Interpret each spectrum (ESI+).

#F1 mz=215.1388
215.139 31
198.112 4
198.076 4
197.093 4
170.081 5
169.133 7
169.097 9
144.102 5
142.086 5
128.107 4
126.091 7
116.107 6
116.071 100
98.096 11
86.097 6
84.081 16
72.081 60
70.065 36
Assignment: Level 3: C10H18N2O3 | [M+H]+ | Valylproline or isomer | CC(C)C(N)C(=O)N1CCCC1C(=O)O. Belongs to Organic acids and derivatives / Carboxylic acids and derivatives. RT 25 s.
Assigned peaks: 215.139 = C10H19N2O3+ (precursor) | 170.081 = C8H12NO3+ | 116.071 = C5H10NO2+ | 86.097 = C5H12N+ | 84.081 = C5H10N+ | 72.081 = C4H10N+ | 70.065 = C4H8N+

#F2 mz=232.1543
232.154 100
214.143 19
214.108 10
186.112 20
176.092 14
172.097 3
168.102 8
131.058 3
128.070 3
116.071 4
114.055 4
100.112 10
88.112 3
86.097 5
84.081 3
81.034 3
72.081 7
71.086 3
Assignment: Ion formula C11H22NO4+; adduct and structure open. (p = 0.98). RT 26 s.
Assigned peaks: 232.154 = C11H22NO4+ (precursor) | 214.143 = C11H20NO3+ | 186.112 = C9H16NO3+ | 176.092 = C7H14NO4+ | 172.097 = C8H14NO3+ | 168.102 = C9H14NO2+ | 128.070 = C6H10NO2+ | 116.071 = C5H10NO2+ | 114.055 = C5H8NO2+ | 100.112 = C6H14N+ | 88.112 = C5H14N+ | 86.097 = C5H12N+ | 84.081 = C5H10N+ | 81.034 = C5H5O+ | 72.081 = C4H10N+ | 71.086 = C5H11+

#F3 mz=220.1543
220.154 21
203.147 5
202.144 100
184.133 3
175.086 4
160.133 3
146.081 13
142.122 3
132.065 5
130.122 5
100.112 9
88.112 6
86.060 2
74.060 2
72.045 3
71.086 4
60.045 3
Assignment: Level 3: related to the [M+H]+ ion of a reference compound, CCCC(C)NC(C=O)C(O)C(O)C(O)CO, with -CH2O (-30.0106 Da). 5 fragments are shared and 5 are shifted. Ion C10H22NO4+, neutral C10H21NO4. The scaffold is a hypothesis. RT 27 s.
Assigned peaks: 220.154 = C10H22NO4+ (precursor) | 202.144 = C10H20NO3+ | 184.133 = C10H18NO2+ | 142.122 = C8H16NO+ | 132.065 = C5H10NO3+ | 130.122 = C7H16NO+ | 100.112 = C6H14N+ | 72.045 = C3H6NO+ | 71.086 = C5H11+ | 60.045 = C2H6NO+

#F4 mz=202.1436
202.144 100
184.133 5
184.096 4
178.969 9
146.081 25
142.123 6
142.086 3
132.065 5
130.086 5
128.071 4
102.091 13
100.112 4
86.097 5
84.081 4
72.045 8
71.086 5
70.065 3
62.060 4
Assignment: Ion formula C10H20NO3+; adduct and structure open. (p = 1.00). RT 28 s.
Assigned peaks: 202.144 = C10H20NO3+ (precursor) | 184.133 = C10H18NO2+ | 146.081 = C6H12NO3+ | 142.123 = C8H16NO+ | 142.086 = C7H12NO2+ | 132.065 = C5H10NO3+ | 130.086 = C6H12NO2+ | 128.071 = C6H10NO2+ | 102.091 = C5H12NO+ | 100.112 = C6H14N+ | 86.097 = C5H12N+ | 84.081 = C5H10N+ | 72.045 = C3H6NO+ | 71.086 = C5H11+ | 70.065 = C4H8N+ | 62.060 = C2H8NO+

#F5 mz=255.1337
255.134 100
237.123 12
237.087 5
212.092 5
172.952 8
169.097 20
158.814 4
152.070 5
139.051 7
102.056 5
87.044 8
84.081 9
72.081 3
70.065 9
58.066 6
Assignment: Ion formula C12H19N2O4+; adduct and structure open. (p = 0.96). RT 28 s.
Assigned peaks: 255.134 = C12H19N2O4+ (precursor) | 237.123 = C12H17N2O3+ | 212.092 = C10H14NO4+ | 169.097 = C8H13N2O2+ | 152.070 = C8H10NO2+ | 139.051 = C6H7N2O2+ | 102.056 = C4H8NO2+ | 87.044 = C4H7O2+ | 84.081 = C5H10N+ | 72.081 = C4H10N+ | 70.065 = C4H8N+ | 58.066 = C3H8N+

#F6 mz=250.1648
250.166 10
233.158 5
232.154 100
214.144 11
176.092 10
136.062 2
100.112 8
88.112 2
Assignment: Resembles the [M+H]+ spectrum of *NC(C=O)C(O)C(O)C(O)CO with * = one 10:1 alkyl chain (m/z 318.2275); the precursor differs by -C5H8. (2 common, 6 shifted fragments) That gives C11H23NO5 ([M+H]+). Treat the relationship as a lead only. RT 29 s.
Assigned peaks: 250.166 = C11H24NO5+ (precursor) | 232.154 = C11H22NO4+ | 214.144 = C11H20NO3+ | 176.092 = C7H14NO4+ | 100.112 = C6H14N+ | 88.112 = C5H14N+

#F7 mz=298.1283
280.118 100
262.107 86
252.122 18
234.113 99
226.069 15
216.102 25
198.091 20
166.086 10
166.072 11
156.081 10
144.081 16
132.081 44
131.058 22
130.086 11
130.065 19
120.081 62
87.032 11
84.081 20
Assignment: Level 3: related to the [M+H]+ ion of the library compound, O=CC(NC(Cc1ccccc1)C(=O)O)C(O)C(O)C(O)CO, with -CH2O (-30.0106 Da). (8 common, 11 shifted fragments) Formula C14H19NO6, [M+H]+. Treat the relationship as a lead only. RT 30 s.
Assigned peaks: 280.118 = C14H18NO5+ | 262.107 = C14H16NO4+ | 252.122 = C13H18NO4+ | 234.113 = C13H16NO3+ | 216.102 = C13H14NO2+ | 198.091 = C13H12NO+ | 166.086 = C9H12NO2+ | 156.081 = C11H10N+ | 144.081 = C10H10N+ | 132.081 = C9H10N+ | 130.065 = C9H8N+ | 120.081 = C8H10N+

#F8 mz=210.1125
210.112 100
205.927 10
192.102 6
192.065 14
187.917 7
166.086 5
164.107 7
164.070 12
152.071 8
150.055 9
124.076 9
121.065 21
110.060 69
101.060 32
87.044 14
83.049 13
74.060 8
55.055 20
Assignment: Likely formula C11H15NO3 ([M+H]+, ion C11H16NO3+). (p = 0.82). RT 30 s.
Structure candidates for C11H15NO3 [M+H]+, most likely first: 5-hydroxy-N-(4-hydroxyphenyl)pentanamide, O=C(CCCCO)Nc1ccc(O)cc1, p=0.06 | 5-hydroxy-N-(2-hydroxyphenyl)pentanamide, O=C(CCCCO)Nc1ccccc1O, p=0.04 | not listed, p=0.90
Assigned peaks: 210.112 = C11H16NO3+ (precursor) | 192.102 = C11H14NO2+ | 166.086 = C9H12NO2+ | 164.107 = C10H14NO+ | 164.070 = C9H10NO2+ | 152.071 = C8H10NO2+ | 150.055 = C8H8NO2+ | 124.076 = C7H10NO+ | 121.065 = C8H9O+ | 110.060 = C6H8NO+ | 101.060 = C5H9O2+ | 87.044 = C4H7O2+ | 83.049 = C5H7O+ | 74.060 = C3H8NO+ | 55.055 = C4H7+

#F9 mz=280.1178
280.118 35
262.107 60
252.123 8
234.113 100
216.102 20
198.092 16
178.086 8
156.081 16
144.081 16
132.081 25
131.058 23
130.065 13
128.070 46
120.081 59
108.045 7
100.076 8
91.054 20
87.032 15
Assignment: Ion formula C14H18NO5+; adduct and structure open. Class: Carboxylic acids and derivatives. (p = 0.99). RT 32 s.
Assigned peaks: 280.118 = C14H18NO5+ (precursor) | 262.107 = C14H16NO4+ | 252.123 = C13H18NO4+ | 234.113 = C13H16NO3+ | 216.102 = C13H14NO2+ | 198.092 = C13H12NO+ | 178.086 = C10H12NO2+ | 156.081 = C11H10N+ | 144.081 = C10H10N+ | 132.081 = C9H10N+ | 130.065 = C9H8N+ | 128.070 = C6H10NO2+ | 120.081 = C8H10N+ | 108.045 = C6H6NO+ | 100.076 = C5H10NO+ | 91.054 = C7H7+

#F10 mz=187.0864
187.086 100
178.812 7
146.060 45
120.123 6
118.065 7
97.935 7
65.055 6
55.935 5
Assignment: Ion formula C11H11N2O+; adduct and structure open. (p = 0.96). RT 62 s.
Assigned peaks: 187.086 = C11H11N2O+ (precursor) | 146.060 = C9H8NO+ | 118.065 = C8H8N+

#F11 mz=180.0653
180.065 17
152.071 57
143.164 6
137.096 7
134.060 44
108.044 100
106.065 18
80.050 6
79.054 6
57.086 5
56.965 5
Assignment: Ion formula C9H10NO3+; adduct and structure open. (p = 1.00). RT 68 s.
Structure candidates, most likely first: 2-[2-formyl-5-(hydroxymethyl)pyrrol-1-yl]propanoic acid, CC(C(=O)O)n1c(C=O)ccc1CO as [M+H-H2O]+ (in silico), p=0.17 | CC1C(=O)OCc2ccc(C=O)n21 as [M+H]+, p=0.04 | not listed, p=0.79
Assigned peaks: 180.065 = C9H10NO3+ (precursor) | 152.071 = C8H10NO2+ | 134.060 = C8H8NO+ | 108.044 = C6H6NO+ | 106.065 = C7H8N+ | 80.050 = C5H6N+ | 79.054 = C6H7+

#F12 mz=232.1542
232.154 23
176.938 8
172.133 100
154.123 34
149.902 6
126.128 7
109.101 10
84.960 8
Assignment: Ion formula C11H22NO4+; adduct and structure open. (p = 1.00). RT 127 s.
Assigned peaks: 232.154 = C11H22NO4+ (precursor) | 172.133 = C9H18NO2+ | 154.123 = C9H16NO+ | 126.128 = C8H16N+ | 109.101 = C8H13+

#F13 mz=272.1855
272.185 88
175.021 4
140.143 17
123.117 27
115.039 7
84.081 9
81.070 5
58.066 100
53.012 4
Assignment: Likely formula C14H25NO4 ([M+H]+, ion C14H26NO4+). Class: Fatty Acyls. (p = 0.98). RT 128 s.
Structure candidates for C14H25NO4 [M+H]+, most likely first: COC(=O)CCC(=O)OC1CC(C)(C)NC(C)(C)C1, p=0.25 | CC1(C)CC(OC(=O)CCCC(=O)O)CC(C)(C)N1, p=0.23 | CC(CC(=O)OC1CC(C)(C)NC(C)(C)C1)C(=O)O, p=0.04 | not listed, p=0.48
Assigned peaks: 272.185 = C14H26NO4+ (precursor) | 140.143 = C9H18N+ | 123.117 = C9H15+ | 115.039 = C5H7O3+ | 84.081 = C5H10N+ | 81.070 = C6H9+ | 58.066 = C3H8N+

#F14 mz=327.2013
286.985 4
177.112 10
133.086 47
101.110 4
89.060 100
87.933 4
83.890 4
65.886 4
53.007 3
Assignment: heptaethylene glycol, OCCOCCOCCOCCOCCOCCOCCO; C14H30O8, [M+H]+. No standard was run. Class: Organooxygen compounds. (p = 0.96). RT 132 s.
Structure candidates for C14H30O8 [M+H]+, most likely first: heptaethylene glycol, OCCOCCOCCOCCOCCOCCOCCO, p=0.96 | not listed, p=0.04
Assigned peaks: 177.112 = C8H17O4+ | 133.086 = C6H13O3+ | 89.060 = C4H9O2+

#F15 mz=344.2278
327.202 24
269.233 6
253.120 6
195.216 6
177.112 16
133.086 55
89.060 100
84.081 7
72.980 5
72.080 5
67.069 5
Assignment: heptaethylene glycol, OCCOCCOCCOCCOCCOCCOCCO; C14H30O8, [M+NH4]+. No standard was run. Class: Organooxygen compounds. (p = 0.94). RT 132 s.
Structure candidates for C14H30O8 [M+NH4]+, most likely first: heptaethylene glycol, OCCOCCOCCOCCOCCOCCOCCO, p=0.94 | not listed, p=0.06
Assigned peaks: 177.112 = C8H17O4+ | 133.086 = C6H13O3+ | 89.060 = C4H9O2+

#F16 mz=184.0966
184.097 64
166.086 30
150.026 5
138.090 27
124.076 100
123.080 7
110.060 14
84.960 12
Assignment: Likely formula C9H13NO3 ([M+H]+, ion C9H14NO3+). (p = 0.91). RT 142 s.
Structure candidates for C9H13NO3 [M+H]+, most likely first: CC1(C)OC(=O)C2C(=O)NCCC21, p=0.07 | O=C(O)CC12CCCN1C(=O)CC2 (in silico), p=0.04 | not listed, p=0.89
Assigned peaks: 184.097 = C9H14NO3+ (precursor) | 166.086 = C9H12NO2+ | 138.090 = C8H12NO+ | 124.076 = C7H10NO+ | 123.080 = C8H11O+ | 110.060 = C6H8NO+

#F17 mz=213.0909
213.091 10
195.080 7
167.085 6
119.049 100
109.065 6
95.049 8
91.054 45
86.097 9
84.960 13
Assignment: Ion formula C14H13O2+; adduct and structure open. Class: Stilbenes. (p = 1.00). RT 145 s.
Assigned peaks: 213.091 = C14H13O2+ (precursor) | 195.080 = C14H11O+ | 167.085 = C13H11+ | 119.049 = C8H7O+ | 109.065 = C7H9O+ | 95.049 = C6H7O+ | 91.054 = C7H7+

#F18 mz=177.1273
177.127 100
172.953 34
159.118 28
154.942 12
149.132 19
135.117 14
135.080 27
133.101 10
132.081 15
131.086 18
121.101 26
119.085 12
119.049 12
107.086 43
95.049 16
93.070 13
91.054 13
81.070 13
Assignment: Ion formula C12H17O+; adduct and structure open. (p = 1.00). RT 151 s.
Assigned peaks: 177.127 = C12H17O+ (precursor) | 159.118 = C12H15+ | 149.132 = C11H17+ | 135.117 = C10H15+ | 135.080 = C9H11O+ | 133.101 = C10H13+ | 131.086 = C10H11+ | 121.101 = C9H13+ | 119.085 = C9H11+ | 119.049 = C8H7O+ | 107.086 = C8H11+ | 95.049 = C6H7O+ | 93.070 = C7H9+ | 91.054 = C7H7+ | 81.070 = C6H9+

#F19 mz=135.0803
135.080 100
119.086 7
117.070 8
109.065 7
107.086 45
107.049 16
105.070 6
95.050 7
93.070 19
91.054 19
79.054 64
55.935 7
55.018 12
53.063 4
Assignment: Ion formula C9H11O+; adduct and structure open. (p = 1.00). RT 152 s.
Assigned peaks: 135.080 = C9H11O+ (precursor) | 117.070 = C9H9+ | 109.065 = C7H9O+ | 107.086 = C8H11+ | 107.049 = C7H7O+ | 105.070 = C8H9+ | 95.050 = C6H7O+ | 93.070 = C7H9+ | 91.054 = C7H7+ | 79.054 = C6H7+ | 55.018 = C3H3O+

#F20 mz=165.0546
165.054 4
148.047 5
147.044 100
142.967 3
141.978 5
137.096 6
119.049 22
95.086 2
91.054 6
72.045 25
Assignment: Ion formula C9H9O3+; adduct and structure open. Class: Cinnamic acids and derivatives. (p = 1.00). RT 152 s.
Assigned peaks: 165.054 = C9H9O3+ (precursor) | 147.044 = C9H7O2+ | 119.049 = C8H7O+ | 91.054 = C7H7+

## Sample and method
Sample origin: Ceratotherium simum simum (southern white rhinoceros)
Mass spectrometer: Q Exactive
Extract: methanol-water (1:1)
Sex: female
Latitude and longitude as deposited: 32.88 N, 117.23 W
Setting: zoo
Material: feces
Health: healthy
Method: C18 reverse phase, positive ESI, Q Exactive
Title: SD Zoo - Rhino fecal samples 2019
Accession: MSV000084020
